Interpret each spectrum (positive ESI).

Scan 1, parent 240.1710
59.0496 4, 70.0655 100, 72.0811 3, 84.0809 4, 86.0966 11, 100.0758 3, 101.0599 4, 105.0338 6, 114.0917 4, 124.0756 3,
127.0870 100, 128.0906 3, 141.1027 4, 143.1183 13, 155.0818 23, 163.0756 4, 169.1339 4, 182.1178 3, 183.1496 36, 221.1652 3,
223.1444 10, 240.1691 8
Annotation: Ion formula C12H22N3O2+; adduct and structure open. Likely class: Carboxylic acids and derivatives. (p = 0.99). RT 140 s.
Peaks:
  70.0655 C4H8N+
  86.0966 C5H12N+
  101.0599 C5H9O2+
  105.0338 C7H5O+
  127.0870 C6H11N2O+
  141.1027 C7H13N2O+ (C5H9NO lost)
  143.1183 C7H15N2O+ (C5H7NO lost)
  155.0818 C7H11N2O2+ (C5H11N lost)
  183.1496 C10H19N2O+ (C2H3NO lost)
  223.1444 C12H19N2O2+ (NH3 lost)
  240.1691 C12H22N3O2+ precursor

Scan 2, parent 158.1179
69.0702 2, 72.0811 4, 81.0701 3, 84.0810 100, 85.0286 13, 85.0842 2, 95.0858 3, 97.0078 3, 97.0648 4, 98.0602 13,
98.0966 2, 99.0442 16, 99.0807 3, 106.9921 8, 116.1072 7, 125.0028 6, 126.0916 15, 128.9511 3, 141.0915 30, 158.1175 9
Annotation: Ion formula C8H16NO2+; adduct and structure open. (p = 0.99). RT 141 s.
Peaks:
  84.0810 C5H10N+ (C3H6O2 lost)
  85.0286 C4H5O2+ (C4H11N lost)
  98.0602 C5H8NO+ (C3H8O lost)
  99.0442 C5H7O2+ (C3H9N lost)
  116.1072 C6H14NO+ (C2H2O lost)
  126.0916 C7H12NO+ (CH4O lost)
  141.0915 C8H13O2+ (NH3 lost)
  158.1175 C8H16NO2+ precursor

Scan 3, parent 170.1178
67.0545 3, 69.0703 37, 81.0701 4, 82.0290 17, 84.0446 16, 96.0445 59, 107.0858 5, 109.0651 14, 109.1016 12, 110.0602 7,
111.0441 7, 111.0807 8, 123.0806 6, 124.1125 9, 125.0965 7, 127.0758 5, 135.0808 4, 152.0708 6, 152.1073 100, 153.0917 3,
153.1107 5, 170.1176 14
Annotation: C9H16NO2+; most likely C9H15NO2 as [M+H]+. No structure assigned. (p = 0.87). RT 142 s.
Peaks:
  69.0703 C5H9+
  82.0290 C4H4NO+ (C5H12O lost)
  84.0446 C4H6NO+ (C5H10O lost)
  96.0445 C5H6NO+ (C4H10O lost)
  107.0858 C8H11+ (CH5NO2 lost)
  109.0651 C7H9O+ (C2H7NO lost)
  109.1016 C8H13+ (CH3NO2 lost)
  110.0602 C6H8NO+ (C3H8O lost)
  111.0441 C6H7O2+ (C3H9N lost)
  111.0807 C7H11O+ (C2H5NO lost)
  123.0806 C8H11O+ (CH5NO lost)
  124.1125 C8H14N+ (CH2O2 lost)
  125.0965 C8H13O+ (CH3NO lost)
  127.0758 C7H11O2+ (C2H5N lost)
  152.1073 C9H14NO+ (H2O lost)
  170.1176 C9H16NO2+ precursor

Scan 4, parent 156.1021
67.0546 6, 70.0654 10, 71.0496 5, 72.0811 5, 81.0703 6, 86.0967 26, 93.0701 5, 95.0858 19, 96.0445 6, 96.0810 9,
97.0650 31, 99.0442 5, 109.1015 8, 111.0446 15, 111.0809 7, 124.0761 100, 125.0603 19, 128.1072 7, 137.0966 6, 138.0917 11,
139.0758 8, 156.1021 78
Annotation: C8H14NO2+; most likely C8H13NO2 as [M+H]+. No structure assigned. (p = 0.88). RT 143 s.
Peaks:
  67.0546 C5H7+ (C3H7NO2 lost)
  70.0654 C4H8N+ (C4H6O2 lost)
  71.0496 C4H7O+ (C4H7NO lost)
  72.0811 C4H10N+ (C4H4O2 lost)
  81.0703 C6H9+ (C2H5NO2 lost)
  86.0967 C5H12N+ (C3H2O2 lost)
  93.0701 C7H9+ (CH5NO2 lost)
  95.0858 C7H11+ (CH3NO2 lost)
  96.0445 C5H6NO+ (C3H8O lost)
  96.0810 C6H10N+ (C2H4O2 lost)
  97.0650 C6H9O+ (C2H5NO lost)
  99.0442 C5H7O2+ (C3H7N lost)
  111.0446 C6H7O2+ (C2H7N lost)
  111.0809 C7H11O+ (CH3NO lost)
  124.0761 C7H10NO+ (CH4O lost)
  125.0603 C7H9O2+ (CH5N lost)
  128.1072 C7H14NO+ (CO lost)
  138.0917 C8H12NO+ (H2O lost)
  139.0758 C8H11O2+ (NH3 lost)
  156.1021 C8H14NO2+ precursor

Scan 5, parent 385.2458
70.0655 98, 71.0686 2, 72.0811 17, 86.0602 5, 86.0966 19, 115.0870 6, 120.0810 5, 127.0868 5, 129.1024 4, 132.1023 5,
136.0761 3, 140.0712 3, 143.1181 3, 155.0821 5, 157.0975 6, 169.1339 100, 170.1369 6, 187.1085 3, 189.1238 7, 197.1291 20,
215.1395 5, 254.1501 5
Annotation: C18H33N4O5+; most likely C18H32N4O5 as [M+H]+. No structure assigned. Likely class: Polypeptides. (p = 0.99). RT 144 s.
Peaks:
  70.0655 C4H8N+
  72.0811 C4H10N+
  86.0602 C4H8NO+
  86.0966 C5H12N+
  115.0870 C5H11N2O+
  120.0810 C8H10N+
  127.0868 C6H11N2O+
  129.1024 C6H13N2O+
  132.1023 C6H14NO2+
  155.0821 C7H11N2O2+
  157.0975 C7H13N2O2+
  169.1339 C9H17N2O+
  189.1238 C8H17N2O3+
  197.1291 C10H17N2O2+
  215.1395 C10H19N2O3+
  254.1501 C12H20N3O3+

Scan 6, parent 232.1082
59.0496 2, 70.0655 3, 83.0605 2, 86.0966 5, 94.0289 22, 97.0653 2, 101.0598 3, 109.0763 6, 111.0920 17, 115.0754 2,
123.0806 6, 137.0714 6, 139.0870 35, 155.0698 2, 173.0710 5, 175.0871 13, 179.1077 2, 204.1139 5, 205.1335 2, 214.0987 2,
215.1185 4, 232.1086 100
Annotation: C12H14N3O2+; most likely C12H13N3O2 as [M+H]+. No structure assigned. (p = 0.97). RT 147 s.
Peaks:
  59.0496 C3H7O+
  70.0655 C4H8N+
  83.0605 C4H7N2+
  94.0289 C5H4NO+
  97.0653 C6H9O+
  101.0598 C5H9O2+
  109.0763 C6H9N2+
  111.0920 C6H11N2+
  115.0754 C6H11O2+
  123.0806 C8H11O+
  137.0714 C7H9N2O+ (C5H5NO lost)
  139.0870 C7H11N2O+ (C5H3NO lost)
  173.0710 C10H9N2O+ (C2H5NO lost)
  175.0871 C10H11N2O+ (C2H3NO lost)
  204.1139 C11H14N3O+ (CO lost)
  214.0987 C12H12N3O+ (H2O lost)
  232.1086 C12H14N3O2+ precursor

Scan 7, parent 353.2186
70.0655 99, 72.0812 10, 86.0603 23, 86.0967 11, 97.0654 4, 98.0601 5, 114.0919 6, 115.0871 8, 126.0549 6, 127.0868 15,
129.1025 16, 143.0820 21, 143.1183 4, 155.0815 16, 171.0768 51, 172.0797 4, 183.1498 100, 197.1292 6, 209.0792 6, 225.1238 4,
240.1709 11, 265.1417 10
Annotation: C17H29N4O4+; most likely C17H28N4O4 as [M+H]+. No structure assigned. Likely class: Carboxylic acids and derivatives. (p = 0.99). RT 149 s.
Peaks:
  70.0655 C4H8N+
  72.0812 C4H10N+
  86.0603 C4H8NO+
  86.0967 C5H12N+
  98.0601 C5H8NO+
  114.0919 C6H12NO+
  115.0871 C5H11N2O+
  126.0549 C6H8NO2+
  127.0868 C6H11N2O+
  129.1025 C6H13N2O+
  143.0820 C6H11N2O2+
  143.1183 C7H15N2O+
  155.0815 C7H11N2O2+
  171.0768 C7H11N2O3+
  183.1498 C10H19N2O+
  197.1292 C10H17N2O2+
  225.1238 C11H17N2O3+
  240.1709 C12H22N3O2+
  265.1417 C13H19N3O3+•

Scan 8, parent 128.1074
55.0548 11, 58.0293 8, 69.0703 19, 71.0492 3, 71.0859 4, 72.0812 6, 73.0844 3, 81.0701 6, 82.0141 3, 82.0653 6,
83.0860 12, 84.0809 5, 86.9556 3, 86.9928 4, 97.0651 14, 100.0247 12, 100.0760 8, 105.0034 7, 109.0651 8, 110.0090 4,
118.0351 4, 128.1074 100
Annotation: Ion formula C7H14NO+; adduct and structure open. (p = 1.00). RT 151 s.
Peaks:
  55.0548 C4H7+ (C3H7NO lost)
  58.0293 C2H4NO+ (C5H10 lost)
  69.0703 C5H9+ (C2H5NO lost)
  71.0492 C4H7O+ (C3H7N lost)
  71.0859 C5H11+ (C2H3NO lost)
  72.0812 C4H10N+ (C3H4O lost)
  81.0701 C6H9+ (CH5NO lost)
  82.0653 C5H8N+ (C2H6O lost)
  83.0860 C6H11+ (CH3NO lost)
  84.0809 C5H10N+ (C2H4O lost)
  97.0651 C6H9O+ (CH5N lost)
  100.0760 C5H10NO+ (C2H4 lost)
  128.1074 C7H14NO+ precursor

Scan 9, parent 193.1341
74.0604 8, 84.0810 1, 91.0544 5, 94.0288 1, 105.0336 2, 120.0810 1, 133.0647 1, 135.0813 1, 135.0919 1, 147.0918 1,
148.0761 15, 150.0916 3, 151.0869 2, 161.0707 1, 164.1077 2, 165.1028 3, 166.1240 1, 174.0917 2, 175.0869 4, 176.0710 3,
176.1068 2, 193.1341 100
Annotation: Tentative composition C11H17N2O+. (p = 0.67). RT 152 s.
Peaks:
  74.0604 C3H8NO+
  84.0810 C5H10N+
  91.0544 C7H7+
  94.0288 C5H4NO+ (C6H13N lost)
  105.0336 C7H5O+ (C4H12N2 lost)
  120.0810 C8H10N+ (C3H7NO lost)
  133.0647 C9H9O+ (C2H8N2 lost)
  135.0813 C9H11O+ (C2H6N2 lost)
  135.0919 C8H11N2+ (C3H6O lost)
  147.0918 C9H11N2+ (C2H6O lost)
  148.0761 C9H10NO+ (C2H7N lost)
  150.0916 C9H12NO+ (C2H5N lost)
  151.0869 C8H11N2O+ (C3H6 lost)
  164.1077 C10H14NO+ (CH3N lost)
  165.1028 C9H13N2O+ (C2H4 lost)
  166.1240 C10H16NO+ (HCN lost)
  176.1068 C11H14NO+ (NH3 lost)
  193.1341 C11H17N2O+ precursor

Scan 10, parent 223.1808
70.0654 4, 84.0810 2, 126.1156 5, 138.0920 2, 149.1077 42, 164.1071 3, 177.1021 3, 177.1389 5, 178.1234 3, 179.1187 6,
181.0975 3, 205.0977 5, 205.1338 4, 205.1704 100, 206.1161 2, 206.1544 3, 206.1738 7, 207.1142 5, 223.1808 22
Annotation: C13H23N2O+; most likely C13H22N2O as [M+H]+. No structure assigned. (p = 0.75). RT 153 s.
Peaks:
  70.0654 C4H8N+
  149.1077 C9H13N2+ (C4H10O lost)
  177.1389 C11H17N2+ (C2H6O lost)
  179.1187 C10H15N2O+ (C3H8 lost)
  205.1704 C13H21N2+ (H2O lost)
  223.1808 C13H23N2O+ precursor

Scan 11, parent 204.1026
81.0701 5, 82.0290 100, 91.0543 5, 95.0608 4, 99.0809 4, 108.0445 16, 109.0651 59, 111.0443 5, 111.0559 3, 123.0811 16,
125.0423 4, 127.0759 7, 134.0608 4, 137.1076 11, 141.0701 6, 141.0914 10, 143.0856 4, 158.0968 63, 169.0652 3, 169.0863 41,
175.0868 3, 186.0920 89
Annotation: Ion formula C12H14NO2+; adduct and structure open. (p = 0.92). RT 155 s.
Peaks:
  81.0701 C6H9+
  82.0290 C4H4NO+
  91.0543 C7H7+
  99.0809 C6H11O+
  108.0445 C6H6NO+ (C6H8O lost)
  109.0651 C7H9O+ (C5H5NO lost)
  111.0443 C6H7O2+ (C6H7N lost)
  123.0811 C8H11O+ (C4H3NO lost)
  127.0759 C7H11O2+ (C5H3N lost)
  141.0701 C11H9+ (CH5NO2 lost)
  158.0968 C11H12N+ (CH2O2 lost)
  186.0920 C12H12NO+ (H2O lost)

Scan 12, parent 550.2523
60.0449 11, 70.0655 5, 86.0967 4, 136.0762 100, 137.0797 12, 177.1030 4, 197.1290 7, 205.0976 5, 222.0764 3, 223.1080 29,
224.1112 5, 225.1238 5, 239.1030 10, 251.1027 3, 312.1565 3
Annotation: Ion formula C25H36N5O9+; adduct and structure open. Likely class: Polypeptides. (p = 0.99). RT 156 s.
Peaks:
  60.0449 C2H6NO+
  70.0655 C4H8N+
  86.0967 C5H12N+
  136.0762 C8H10NO+
  197.1290 C10H17N2O2+
  205.0976 C11H13N2O2+
  223.1080 C11H15N2O3+
  225.1238 C11H17N2O3+
  239.1030 C11H15N2O4+

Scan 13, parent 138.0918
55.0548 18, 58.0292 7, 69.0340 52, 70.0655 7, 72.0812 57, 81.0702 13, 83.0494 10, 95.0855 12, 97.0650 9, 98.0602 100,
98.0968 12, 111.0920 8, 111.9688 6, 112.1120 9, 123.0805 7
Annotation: Ion formula C8H12NO+; adduct and structure open. (p = 0.97). RT 156 s.
Peaks:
  55.0548 C4H7+ (C4H5NO lost)
  58.0292 C2H4NO+ (C6H8 lost)
  69.0340 C4H5O+ (C4H7N lost)
  70.0655 C4H8N+ (C4H4O lost)
  72.0812 C4H10N+ (C4H2O lost)
  81.0702 C6H9+ (C2H3NO lost)
  83.0494 C5H7O+ (C3H5N lost)
  95.0855 C7H11+ (HNCO lost)
  97.0650 C6H9O+ (C2H3N lost)
  98.0602 C5H8NO+ (C3H4 lost)

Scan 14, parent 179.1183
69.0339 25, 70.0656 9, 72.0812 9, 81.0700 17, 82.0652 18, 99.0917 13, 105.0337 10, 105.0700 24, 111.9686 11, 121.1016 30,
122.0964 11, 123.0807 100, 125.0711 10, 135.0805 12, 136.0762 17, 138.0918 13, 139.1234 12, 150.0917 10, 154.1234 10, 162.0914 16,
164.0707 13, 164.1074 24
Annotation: Ion formula C10H15N2O+; adduct and structure open. (p = 0.93). RT 159 s.
Peaks:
  69.0339 C4H5O+
  70.0656 C4H8N+
  72.0812 C4H10N+
  81.0700 C6H9+ (C4H6N2O lost)
  82.0652 C5H8N+ (C5H7NO lost)
  99.0917 C5H11N2+ (C5H4O lost)
  105.0337 C7H5O+ (C3H10N2 lost)
  105.0700 C8H9+ (C2H6N2O lost)
  121.1016 C9H13+ (CH2N2O lost)
  122.0964 C8H12N+ (C2H3NO lost)
  123.0807 C8H11O+ (C2H4N2 lost)
  125.0711 C6H9N2O+ (C4H6 lost)
  135.0805 C9H11O+ (CH4N2 lost)
  136.0762 C8H10NO+ (C2H5N lost)
  138.0918 C8H12NO+ (C2H3N lost)
  150.0917 C9H12NO+ (CH3N lost)
  162.0914 C10H12NO+ (NH3 lost)

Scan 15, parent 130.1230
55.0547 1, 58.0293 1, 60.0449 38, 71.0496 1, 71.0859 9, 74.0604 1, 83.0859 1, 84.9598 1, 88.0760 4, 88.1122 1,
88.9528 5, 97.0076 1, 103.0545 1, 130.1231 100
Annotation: C7H16NO+; most likely C7H15NO as [M+H]+. No structure assigned. (p = 0.95). RT 160 s.
Possible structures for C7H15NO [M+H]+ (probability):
  N-pentylacetamide, CCCCCNC(C)=O: 0.07
  N-(3-Methylbutyl)acetamide, CC(=O)NCCC(C)C: 0.04
  not listed: 0.89
Peaks:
  60.0449 C2H6NO+ (C5H10 lost)
  71.0859 C5H11+ (C2H5NO lost)
  88.0760 C4H10NO+ (C3H6 lost)
  130.1231 C7H16NO+ precursor

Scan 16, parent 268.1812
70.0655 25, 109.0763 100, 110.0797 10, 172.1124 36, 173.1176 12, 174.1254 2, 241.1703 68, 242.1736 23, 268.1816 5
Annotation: Ion formula C17H22N3+; adduct and structure open. (p = 0.99). RT 162 s.
Peaks:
  70.0655 C4H8N+
  109.0763 C6H9N2+
  172.1124 C12H14N+ (C5H8N2 lost)
  241.1703 C16H21N2+ (HCN lost)
  268.1816 C17H22N3+ precursor

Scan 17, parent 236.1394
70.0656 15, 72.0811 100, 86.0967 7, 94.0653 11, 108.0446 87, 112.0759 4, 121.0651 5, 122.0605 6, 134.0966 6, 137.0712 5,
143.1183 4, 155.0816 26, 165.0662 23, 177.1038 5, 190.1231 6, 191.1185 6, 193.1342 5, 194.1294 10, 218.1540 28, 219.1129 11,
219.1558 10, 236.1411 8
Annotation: Tentative composition C12H18N3O2+. (p = 0.80). RT 163 s.
Peaks:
  70.0656 C4H8N+
  72.0811 C4H10N+
  86.0967 C5H12N+
  94.0653 C6H8N+
  108.0446 C6H6NO+
  121.0651 C8H9O+
  122.0605 C7H8NO+
  134.0966 C9H12N+
  137.0712 C7H9N2O+ (C5H9NO lost)
  143.1183 C7H15N2O+ (C5H3NO lost)
  155.0816 C7H11N2O2+ (C5H7N lost)
  165.0662 C8H9N2O2+ (C4H9N lost)
  191.1185 C11H15N2O+ (CH3NO lost)
  193.1342 C11H17N2O+ (HNCO lost)
  194.1294 C10H16N3O+ (C2H2O lost)
  219.1129 C12H15N2O2+ (NH3 lost)
  236.1411 C12H18N3O2+ precursor

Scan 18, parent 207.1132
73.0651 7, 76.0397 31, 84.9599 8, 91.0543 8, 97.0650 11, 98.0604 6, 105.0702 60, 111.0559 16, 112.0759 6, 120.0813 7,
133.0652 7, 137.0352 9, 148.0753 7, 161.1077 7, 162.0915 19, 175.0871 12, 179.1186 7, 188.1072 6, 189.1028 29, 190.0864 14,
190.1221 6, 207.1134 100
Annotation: C11H15N2O2+; most likely C11H14N2O2 as [M+H]+. No structure assigned. (p = 0.83). RT 164 s.
Possible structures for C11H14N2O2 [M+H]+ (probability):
  N-(2-amino-2-oxoethyl)-3-phenylpropanamide, NC(=O)CNC(=O)CCc1ccccc1: 0.19
  not listed: 0.81
Peaks:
  73.0651 C4H9O+
  76.0397 C2H6NO2+
  91.0543 C7H7+
  97.0650 C6H9O+
  98.0604 C5H8NO+
  105.0702 C8H9+
  111.0559 C5H7N2O+ (C6H8O lost)
  112.0759 C6H10NO+ (C5H5NO lost)
  120.0813 C8H10N+ (C3H5NO2 lost)
  133.0652 C9H9O+ (C2H6N2O lost)
  137.0352 C6H5N2O2+ (C5H10 lost)
  148.0753 C9H10NO+ (C2H5NO lost)
  161.1077 C10H13N2+ (CH2O2 lost)
  162.0915 C10H12NO+ (CH3NO lost)
  175.0871 C10H11N2O+ (CH4O lost)
  179.1186 C10H15N2O+ (CO lost)
  189.1028 C11H13N2O+ (H2O lost)
  190.0864 C11H12NO2+ (NH3 lost)
  207.1134 C11H15N2O2+ precursor

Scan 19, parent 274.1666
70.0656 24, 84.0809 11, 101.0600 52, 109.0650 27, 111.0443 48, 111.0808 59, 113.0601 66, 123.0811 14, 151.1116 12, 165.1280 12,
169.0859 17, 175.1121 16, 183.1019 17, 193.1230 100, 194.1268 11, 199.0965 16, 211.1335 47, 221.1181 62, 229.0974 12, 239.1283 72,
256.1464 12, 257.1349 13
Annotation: Ion formula C13H24NO5+; adduct and structure open. (p = 1.00). RT 165 s.
Peaks:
  101.0600 C5H9O2+
  109.0650 C7H9O+
  111.0443 C6H7O2+
  111.0808 C7H11O+
  113.0601 C6H9O2+
  123.0811 C8H11O+
  151.1116 C10H15O+
  165.1280 C11H17O+
  169.0859 C9H13O3+
  175.1121 C12H15O+ (CH9NO4 lost)
  183.1019 C10H15O3+ (C3H9NO2 lost)
  193.1230 C12H17O2+ (CH7NO3 lost)
  199.0965 C10H15O4+ (C3H9NO lost)
  211.1335 C12H19O3+ (CH5NO2 lost)
  221.1181 C13H17O3+ (2 H2O + NH3 lost)
  239.1283 C13H19O4+ (H2O + NH3 lost)

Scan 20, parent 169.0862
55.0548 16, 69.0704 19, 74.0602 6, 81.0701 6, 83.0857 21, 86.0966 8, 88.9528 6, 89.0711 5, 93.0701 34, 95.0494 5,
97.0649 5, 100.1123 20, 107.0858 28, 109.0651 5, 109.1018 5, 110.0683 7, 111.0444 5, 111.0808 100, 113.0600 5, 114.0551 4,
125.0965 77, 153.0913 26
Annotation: Ion formula C9H13O3+; adduct and structure open. (p = 1.00). RT 166 s.
Peaks:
  55.0548 C4H7+
  69.0704 C5H9+
  81.0701 C6H9+ (C3H4O3 lost)
  83.0857 C6H11+ (C3H2O3 lost)
  93.0701 C7H9+ (C2H4O3 lost)
  95.0494 C6H7O+ (C3H6O2 lost)
  97.0649 C6H9O+ (C3H4O2 lost)
  107.0858 C8H11+ (CH2O3 lost)
  109.0651 C7H9O+ (C2H4O2 lost)
  111.0444 C6H7O2+ (C3H6O lost)
  111.0808 C7H11O+ (C2H2O2 lost)
  113.0600 C6H9O2+ (C3H4O lost)
  125.0965 C8H13O+ (CO2 lost)

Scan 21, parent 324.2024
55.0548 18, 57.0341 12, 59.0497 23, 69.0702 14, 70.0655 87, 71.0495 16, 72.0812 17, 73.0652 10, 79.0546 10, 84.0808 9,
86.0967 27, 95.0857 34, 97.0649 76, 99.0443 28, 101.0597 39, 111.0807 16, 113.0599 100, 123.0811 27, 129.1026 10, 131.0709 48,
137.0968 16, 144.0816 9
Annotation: Ion formula C14H30NO7+; adduct and structure open. (p = 0.98). RT 167 s.
Peaks:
  55.0548 C4H7+
  57.0341 C3H5O+
  59.0497 C3H7O+
  69.0702 C5H9+
  71.0495 C4H7O+
  73.0652 C4H9O+
  79.0546 C6H7+
  95.0857 C7H11+
  97.0649 C6H9O+
  99.0443 C5H7O2+
  101.0597 C5H9O2+
  111.0807 C7H11O+
  113.0599 C6H9O2+
  123.0811 C8H11O+
  131.0709 C6H11O3+
  137.0968 C9H13O+

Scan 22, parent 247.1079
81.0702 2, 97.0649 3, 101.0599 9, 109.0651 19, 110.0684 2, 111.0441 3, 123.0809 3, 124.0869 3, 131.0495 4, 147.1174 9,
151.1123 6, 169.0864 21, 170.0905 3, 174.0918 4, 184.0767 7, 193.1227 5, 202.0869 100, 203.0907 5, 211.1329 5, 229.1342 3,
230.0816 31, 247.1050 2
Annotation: Ion formula C13H15N2O3+; adduct and structure open. (p = 1.00). RT 169 s.
Peaks:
  101.0599 C5H9O2+
  109.0651 C7H9O+
  147.1174 C11H15+ (C2N2O3 lost)
  151.1123 C10H15O+ (C3N2O2 lost)
  169.0864 C9H13O3+ (C4H2N2 lost)
  184.0767 C12H10NO+ (CH5NO2 lost)
  202.0869 C12H12NO2+ (CH3NO lost)
  230.0816 C13H12NO3+ (NH3 lost)

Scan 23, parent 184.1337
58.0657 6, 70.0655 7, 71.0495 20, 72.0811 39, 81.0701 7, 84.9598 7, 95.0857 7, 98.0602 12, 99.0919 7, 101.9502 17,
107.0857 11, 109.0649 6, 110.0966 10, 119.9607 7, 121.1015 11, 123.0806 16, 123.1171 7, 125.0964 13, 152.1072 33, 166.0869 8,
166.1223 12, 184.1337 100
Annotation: Ion formula C10H18NO2+; adduct and structure open. (p = 1.00). RT 171 s.
Peaks:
  58.0657 C3H8N+
  70.0655 C4H8N+
  71.0495 C4H7O+
  72.0811 C4H10N+
  81.0701 C6H9+
  95.0857 C7H11+ (C3H7NO2 lost)
  98.0602 C5H8NO+ (C5H10O lost)
  107.0857 C8H11+ (C2H7NO2 lost)
  109.0649 C7H9O+ (C3H9NO lost)
  110.0966 C7H12N+ (C3H6O2 lost)
  121.1015 C9H13+ (CH5NO2 lost)
  123.0806 C8H11O+ (C2H7NO lost)
  123.1171 C9H15+ (CH3NO2 lost)
  125.0964 C8H13O+ (C2H5NO lost)
  152.1072 C9H14NO+ (CH4O lost)
  166.1223 C10H16NO+ (H2O lost)
  184.1337 C10H18NO2+ precursor

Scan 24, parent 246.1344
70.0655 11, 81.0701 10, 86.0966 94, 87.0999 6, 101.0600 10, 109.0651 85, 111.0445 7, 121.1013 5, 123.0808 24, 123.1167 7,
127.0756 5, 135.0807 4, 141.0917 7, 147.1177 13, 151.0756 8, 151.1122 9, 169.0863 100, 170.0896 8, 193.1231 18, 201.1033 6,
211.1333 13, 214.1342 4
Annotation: Ion formula C11H20NO5+; adduct and structure open. (p = 0.99). RT 173 s.
Peaks:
  81.0701 C6H9+
  101.0600 C5H9O2+
  109.0651 C7H9O+
  111.0445 C6H7O2+
  121.1013 C9H13+
  123.0808 C8H11O+
  123.1167 C9H15+
  127.0756 C7H11O2+
  135.0807 C9H11O+
  141.0917 C8H13O2+
  151.0756 C9H11O2+ (C2H9NO3 lost)
  151.1122 C10H15O+ (CH5NO4 lost)
  169.0863 C9H13O3+ (C2H7NO2 lost)

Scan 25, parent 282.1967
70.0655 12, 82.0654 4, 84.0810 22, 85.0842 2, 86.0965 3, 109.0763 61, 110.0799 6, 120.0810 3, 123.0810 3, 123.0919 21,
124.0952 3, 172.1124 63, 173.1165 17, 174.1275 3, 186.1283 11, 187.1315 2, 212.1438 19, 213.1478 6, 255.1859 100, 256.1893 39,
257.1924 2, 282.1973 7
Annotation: Ion formula C18H24N3+; adduct and structure open. (p = 0.96). RT 174 s.
Peaks:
  70.0655 C4H8N+
  84.0810 C5H10N+
  109.0763 C6H9N2+
  123.0919 C7H11N2+
  172.1124 C12H14N+
  186.1283 C13H16N+ (C5H8N2 lost)
  212.1438 C15H18N+ (C3H6N2 lost)
  255.1859 C17H23N2+ (HCN lost)
  282.1973 C18H24N3+ precursor

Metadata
Organism or sample type: Homo sapiens
Instrument: Q Exactive
Treatment: hydrogen peroxide bleaching
Material: tooth crown (enamel and dentin)
Method: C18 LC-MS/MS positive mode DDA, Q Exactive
Data set: phase 3 300 human teeth samples
Repository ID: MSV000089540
